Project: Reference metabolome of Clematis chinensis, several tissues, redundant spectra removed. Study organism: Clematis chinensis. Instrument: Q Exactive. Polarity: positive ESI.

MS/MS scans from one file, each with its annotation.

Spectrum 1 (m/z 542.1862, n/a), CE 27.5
55.019 (9, C3H3O+), 69.034 (20, C4H5O+), 73.029 (8, C3H5O2+), 81.034 (11, C5H5O+), 85.029 (32, C4H5O2+), 97.029 (14, C5H5O2+), 99.044 (4, C5H7O2+), 101.024 (9, C4H5O3+), 103.054 (12, C8H7+), 109.029 (9, C6H5O2+), 115.039 (15, C5H7O3+), 121.065 (7, C8H9O+), 122.060 (7, C7H8NO+), 127.039 (14, C6H7O3+), 129.070 (14, C10H9+), 131.049 (6, C9H7O+), 131.085 (8, C10H11+), 145.065 (11, C10H9O+), 147.080 (8, C10H11O+), 148.076 (7, C9H10NO+), 157.065 (21, C11H9O+), 159.080 (11, C11H11O+), 160.076 (5, C10H10NO+), 161.060 (6, C10H9O2+), 174.091 (9, C11H12NO+), 175.075 (10, C11H11O2+), 184.076 (5, C12H10NO+), 185.060 (26, C12H9O2+), 202.086 (19, C12H12NO2+), 203.070 (23, C12H11O3+), 230.081 (18, C13H12NO3+), 231.064 (7, C13H11O4+), 248.091 (5, C13H14NO4+), 392.134 (6, C19H22NO8+), 410.144 (32, C19H24NO9+), 542.186 (100, precursor)
Interpretation: Best ion formula, uncertain: C24H32NO13+.

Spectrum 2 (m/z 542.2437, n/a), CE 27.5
67.055 (19, C5H7+), 69.034 (4, C4H5O+), 81.034 (5, C5H5O+), 81.070 (9, C6H9+), 85.029 (15, C4H5O2+), 93.071 (6, C7H9+), 95.049 (5, C6H7O+), 95.086 (14, C7H11+), 97.029 (7, C5H5O2+), 99.044 (6, C5H7O2+), 109.029 (5, C6H5O2+), 109.101 (82, C8H13+), 121.101 (5, C9H13+), 127.039 (7, C6H7O3+), 130.065 (60), 137.096 (52, C9H13O+), 145.049 (7, C6H9O4+), 155.106 (20, C9H15O2+), 165.091 (100, C10H13O2+), 172.075 (9, C11H10NO+), 183.101 (90, C10H15O3+), 201.112 (37, C10H17O4+), 309.132 (7)
Interpretation: Composition C22H40NO14+; not identified further.

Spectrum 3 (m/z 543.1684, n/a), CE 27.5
69.034 (1, C4H5O+), 85.029 (1, C4H5O2+), 97.029 (1, C5H5O2+), 111.044 (1, C6H7O2+), 123.044 (5, C7H7O2+), 127.039 (1, C6H7O3+), 135.044 (1, C8H7O2+), 139.039 (4, C7H7O3+), 140.043 (1), 163.039 (1, C9H7O3+), 173.060 (1, C11H9O2+), 175.036 (2, C8H8NaO3+), 185.042 (3, C6H10NaO5+), 201.055 (1, C12H9O3+), 219.065 (2, C12H11O4+), 229.048 (1, C11H10NaO4+), 257.063 (1, C9H14NaO7+), 271.061 (1, C15H11O5+), 295.056 (1), 329.084 (3, C12H18NaO9+), 381.117 (1, C16H22NaO9+), 393.098 (1), 417.096 (2), 483.145 (2), 543.168 (100, precursor)
Interpretation: Ion C22H32NaO14+, likely [M+Na]+ of C22H32O14; structure open.

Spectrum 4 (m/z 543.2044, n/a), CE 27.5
249.110 (1, C12H18NaO4+), 317.084 (1, C11H18NaO9+), 411.161 (8, C18H28NaO9+), 543.203 (100, precursor)
Interpretation: Composition C23H36NaO13+; not identified further.
Candidates for C23H36O13 [M+Na]+, with the chance of each: O=C(O)CC1CCC(=O)C1C=CCCCOC1OC(CO)C(O)C(OC2OCC(O)C(O)C2O)C1O (in silico) (7%); O=C(O)CC1CCC(=O)C1C=CCCCOC1OC(CO)C(OC2OCC(O)C(O)C2O)C(O)C1O (in silico) (3%); something else (90%)

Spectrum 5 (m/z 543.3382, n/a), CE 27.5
56.050 (8, C3H6N+), 67.055 (6, C5H7+), 69.071 (6, C5H9+), 81.070 (9, C6H9+), 83.061 (29, C4H7N2+), 84.045 (100, C4H6NO+), 95.086 (8, C7H11+), 101.071 (16, C4H9N2O+), 102.055 (5, C4H8NO2+), 107.086 (4, C8H11+), 109.102 (6, C8H13+), 129.066 (32, C5H9N2O2+), 130.050 (44, C5H8NO3+), 145.085 (6, C7H13O3+), 147.076 (25, C5H11N2O3+), 268.227 (44, C16H30NO2+), 286.237 (9, C16H32NO3+), 361.248 (4, C21H33N2O3+), 379.258 (36, C21H35N2O4+), 381.261 (11), 397.269 (12, C21H37N2O5+), 414.296 (8, C21H40N3O5+), 526.309 (4)
Interpretation: Ion C26H47N4O8+, likely [M+H]+ of C26H46N4O8; structure open. Likely class: Carboxylic acids and derivatives.
Candidates for C26H46N4O8 [M+H]+, with the chance of each: NC(=O)CCC(NC(=O)CCCCCCCCCCCCCCC(=O)NC(CCC(N)=O)C(=O)O)C(=O)O (in silico) (15%); something else (85%)

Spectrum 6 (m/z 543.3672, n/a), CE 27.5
55.055 (12, C4H7+), 67.055 (30, C5H7+), 69.071 (8, C5H9+), 79.055 (40, C6H7+), 81.070 (29, C6H9+), 83.086 (7, C6H11+), 91.055 (19, C7H7+), 93.070 (50, C7H9+), 95.050 (9, C6H7O+), 95.086 (39, C7H11+), 105.070 (13, C8H9+), 107.049 (7, C7H7O+), 107.086 (33, C8H11+), 109.101 (6, C8H13+), 117.070 (10, C9H9+), 119.086 (12, C9H11+), 121.065 (6, C8H9O+), 121.101 (19, C9H13+), 131.085 (5, C10H11+), 133.101 (5, C10H13+), 135.117 (41, C10H15+), 145.101 (24, C11H13+), 163.112 (46, C11H15O+), 181.122 (12, C11H17O2+), 227.127 (100, C12H19O4+), 261.221 (7, C18H29O+), 543.368 (47, precursor)
Interpretation: Composition C33H51O6+; not identified further.

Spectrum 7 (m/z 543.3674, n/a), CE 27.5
55.055 (12, C4H7+), 67.055 (33, C5H7+), 69.071 (10, C5H9+), 79.055 (42, C6H7+), 81.070 (32, C6H9+), 83.050 (4, C5H7O+), 83.086 (6, C6H11+), 91.055 (21, C7H7+), 93.070 (55, C7H9+), 95.050 (10, C6H7O+), 95.086 (44, C7H11+), 105.070 (15, C8H9+), 107.050 (6, C7H7O+), 107.086 (31, C8H11+), 109.101 (7, C8H13+), 117.070 (12, C9H9+), 119.086 (14, C9H11+), 121.065 (4, C8H9O+), 121.101 (20, C9H13+), 131.086 (5, C10H11+), 133.101 (8, C10H13+), 135.117 (46, C10H15+), 145.101 (25, C11H13+), 163.111 (55, C11H15O+), 181.122 (12, C11H17O2+), 227.127 (100, C12H19O4+), 261.220 (6, C18H29O+), 543.367 (45, precursor)
Interpretation: Composition C33H51O6+; not identified further.

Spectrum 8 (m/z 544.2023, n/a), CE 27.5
89.039 (7, C7H5+), 117.034 (24, C8H5O+), 145.028 (70, C9H5O2+), 149.060 (9, C9H9O2+), 162.031 (7), 177.054 (100, C10H9O3+), 219.065 (15, C12H11O4+), 251.091 (84, C13H15O5+)
Interpretation: Ion C24H34NO13+, likely [M+NH4]+ of C24H30O13; structure open.

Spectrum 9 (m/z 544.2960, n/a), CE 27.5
55.055 (5, C4H7+), 57.034 (5, C3H5O+), 57.071 (9, C4H9+), 59.050 (67, C3H7O+), 69.034 (19, C4H5O+), 69.071 (33, C5H9+), 71.086 (6, C5H11+), 73.066 (9, C4H9O+), 84.045 (5), 85.029 (16, C4H5O2+), 87.045 (19, C4H7O2+), 97.029 (14, C5H5O2+), 105.055 (31, C4H9O3+), 111.117 (36, C8H15+), 115.039 (12, C5H7O3+), 129.127 (100, C8H17O+), 133.049 (10, C5H9O4+), 215.164 (10, C12H23O3+), 233.174 (9, C12H25O4+)
Interpretation: Ion C23H46NO13+, likely [M+NH4]+ of C23H42O13; structure open. Likely class: Fatty Acyls.

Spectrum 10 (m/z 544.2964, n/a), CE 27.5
55.055 (6, C4H7+), 57.034 (6, C3H5O+), 57.071 (9, C4H9+), 59.050 (51, C3H7O+), 69.034 (12, C4H5O+), 69.071 (46, C5H9+), 70.066 (7), 71.086 (10, C5H11+), 73.029 (20, C3H5O2+), 73.065 (8, C4H9O+), 85.029 (24, C4H5O2+), 85.102 (6, C6H13+), 86.097 (5), 87.045 (15, C4H7O2+), 97.029 (17, C5H5O2+), 105.055 (37, C4H9O3+), 109.102 (4, C8H13+), 111.117 (54, C8H15+), 115.039 (7, C5H7O3+), 127.039 (7, C6H7O3+), 127.112 (5, C8H15O+), 129.127 (100, C8H17O+), 133.050 (6, C5H9O4+), 145.050 (7, C6H9O4+), 163.060 (5, C6H11O5+), 215.164 (31, C12H23O3+), 233.175 (13, C12H25O4+)
Interpretation: Ion C23H46NO13+, likely [M+NH4]+ of C23H42O13; structure open. Likely class: Fatty Acyls.

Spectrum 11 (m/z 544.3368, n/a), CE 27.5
60.082 (5), 86.097 (19, C5H12N+), 104.107 (100, C5H14NO+), 146.982 (11, C2H5NaO4P+), 485.263 (49, C23H43NaO7P+ (C3H9N lost)), 544.337 (16, precursor)
Interpretation: Lipid LPC 18:1 (C26H52NO7P, [M+Na]+), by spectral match. Compound class: lysophosphatidylcholine.

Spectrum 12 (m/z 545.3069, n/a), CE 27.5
56.050 (8, C3H6N+), 81.070 (5, C6H9+), 84.045 (100, C4H6NO+), 95.086 (4, C7H11+), 102.055 (36, C4H8NO2+), 130.050 (33, C5H8NO3+), 148.060 (15, C5H10NO4+), 268.227 (7, C16H30NO2+), 287.221 (12, C16H31O4+), 352.248 (7, C20H34NO4+), 398.254 (11, C21H36NO6+)
Interpretation: Ion C26H45N2O10+, likely [M+H]+ of C26H44N2O10; structure open.
Candidates for C26H44N2O10 [M+H]+, with the chance of each: O=C(O)CCC(NC(=O)CCCCCCCCCCCCCCC(=O)NC(CCC(=O)O)C(=O)O)C(=O)O (44%); O=C(O)CCCCCCCCCCCCCCC(=O)NC(CCC(=O)NC(CCC(=O)O)C(=O)O)C(=O)O (22%); something else (34%)

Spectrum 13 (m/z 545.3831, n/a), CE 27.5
55.055 (40, C4H7+), 67.055 (70, C5H7+), 69.071 (20, C5H9+), 79.055 (56, C6H7+), 81.034 (33, C5H5O+), 81.070 (65, C6H9+), 83.086 (22, C6H11+), 91.055 (43, C7H7+), 93.070 (40, C7H9+), 95.049 (22, C6H7O+), 95.086 (43, C7H11+), 97.102 (25, C7H13+), 105.070 (38, C8H9+), 107.086 (27, C8H11+), 109.101 (29, C8H13+), 117.070 (15, C9H9+), 119.086 (30, C9H11+), 121.065 (13, C8H9O+), 121.101 (19, C9H13+), 125.096 (25, C8H13O+), 129.070 (14, C10H9+), 131.086 (25, C10H11+), 133.101 (20, C10H13+), 135.117 (14, C10H15+), 145.101 (17, C11H13+), 159.117 (16, C12H15+), 214.948 (32), 227.128 (13, C12H19O4+), 261.221 (18, C18H29O+), 267.159 (23, C15H23O4+), 301.251 (20), 335.258 (16, C21H35O3+), 453.335 (14), 471.347 (12, C30H47O4+ (C3H6O2 lost)), 527.373 (45, C33H51O5+ (H2O lost)), 545.384 (100, precursor)
Interpretation: Composition C33H53O6+; not identified further.

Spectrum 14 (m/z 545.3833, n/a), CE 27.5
55.055 (42, C4H7+), 67.055 (78, C5H7+), 69.071 (19, C5H9+), 79.055 (50, C6H7+), 81.034 (30, C5H5O+), 81.070 (74, C6H9+), 83.086 (23, C6H11+), 91.055 (41, C7H7+), 93.070 (44, C7H9+), 95.050 (25, C6H7O+), 95.086 (51, C7H11+), 97.102 (23, C7H13+), 105.070 (37, C8H9+), 107.086 (36, C8H11+), 109.101 (31, C8H13+), 117.070 (18, C9H9+), 119.086 (36, C9H11+), 121.101 (19, C9H13+), 125.096 (20, C8H13O+), 131.086 (32, C10H11+), 133.101 (20, C10H13+), 135.117 (15, C10H15+), 145.101 (20, C11H13+), 147.117 (14, C11H15+), 159.117 (18, C12H15+), 173.132 (13, C13H17+), 189.112 (12, C9H17O4+), 227.127 (18, C12H19O4+), 261.221 (19, C18H29O+), 267.159 (29, C15H23O4+), 301.252 (26, C21H33O+), 335.258 (24, C21H35O3+), 453.336 (18, C30H45O3+ (C3H8O3 lost)), 471.346 (13, C30H47O4+ (C3H6O2 lost)), 527.373 (60, C33H51O5+ (H2O lost)), 545.383 (100, precursor)
Interpretation: Composition C33H53O6+; not identified further.

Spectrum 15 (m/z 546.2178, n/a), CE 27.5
71.050 (36, C4H7O+), 85.029 (4, C4H5O2+), 85.065 (7, C5H9O+), 97.029 (4, C5H5O2+), 113.060 (5, C6H9O2+), 127.075 (18, C7H11O2+), 131.070 (8, C6H11O3+), 145.086 (100, C7H13O3+), 177.054 (5, C10H9O3+), 191.091 (5, C8H15O5+)
Interpretation: Best ion formula, uncertain: C24H36NO13+.

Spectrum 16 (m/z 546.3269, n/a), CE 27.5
55.055 (13, C4H7+), 58.925 (7), 67.055 (21, C5H7+), 67.991 (7), 69.070 (16, C5H9+), 70.043 (22), 79.055 (13, C6H7+), 81.034 (7, C5H5O+), 81.071 (18, C6H9+), 85.030 (10, C4H5O2+), 91.055 (23, C7H7+), 93.070 (14, C7H9+), 95.050 (8, C6H7O+), 95.086 (9, C7H11+), 105.070 (15, C8H9+), 107.086 (15, C8H11+), 109.065 (11, C7H9O+), 111.081 (8, C7H11O+), 112.940 (7), 119.086 (13, C9H11+), 121.102 (12, C9H13+), 131.085 (12, C10H11+), 133.101 (15, C10H13+), 145.101 (10, C11H13+), 147.117 (10, C11H15+), 211.132 (11), 239.930 (8), 275.200 (54, C18H27O2+), 283.153 (12), 293.870 (8), 349.236 (100, C21H33O4+), 367.247 (29, C21H35O5+), 396.109 (9), 433.481 (7)
Interpretation: Ion C27H48NO10+, likely [M+NH4]+ of C27H44O10; structure open. Likely class: Fatty Acyls.

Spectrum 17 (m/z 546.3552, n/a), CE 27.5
60.082 (16, C3H10N+), 67.055 (5, C5H7+), 71.074 (8), 81.070 (4, C6H9+), 86.097 (50, C5H12N+), 98.985 (4, H4O4P+), 104.107 (100, C5H14NO+), 125.000 (28, C2H6O4P+), 184.073 (99, C5H15NO4P+), 528.344 (6, C28H51NO6P+ (H2O lost)), 546.352 (20, precursor)
Interpretation: Fragments are those of a lysophosphatidylcholine. Mass fits LPC 20:3, C28H52NO7P, as [M+H]+. The chain is known only by its carbons and double bonds.

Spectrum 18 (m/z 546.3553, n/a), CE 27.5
60.082 (5, C3H10N+), 86.097 (30, C5H12N+), 125.000 (22, C2H6O4P+), 184.073 (100, C5H15NO4P+)
Interpretation: Level 3: LPC 20:3 | C28H52NO7P | [M+H]+.
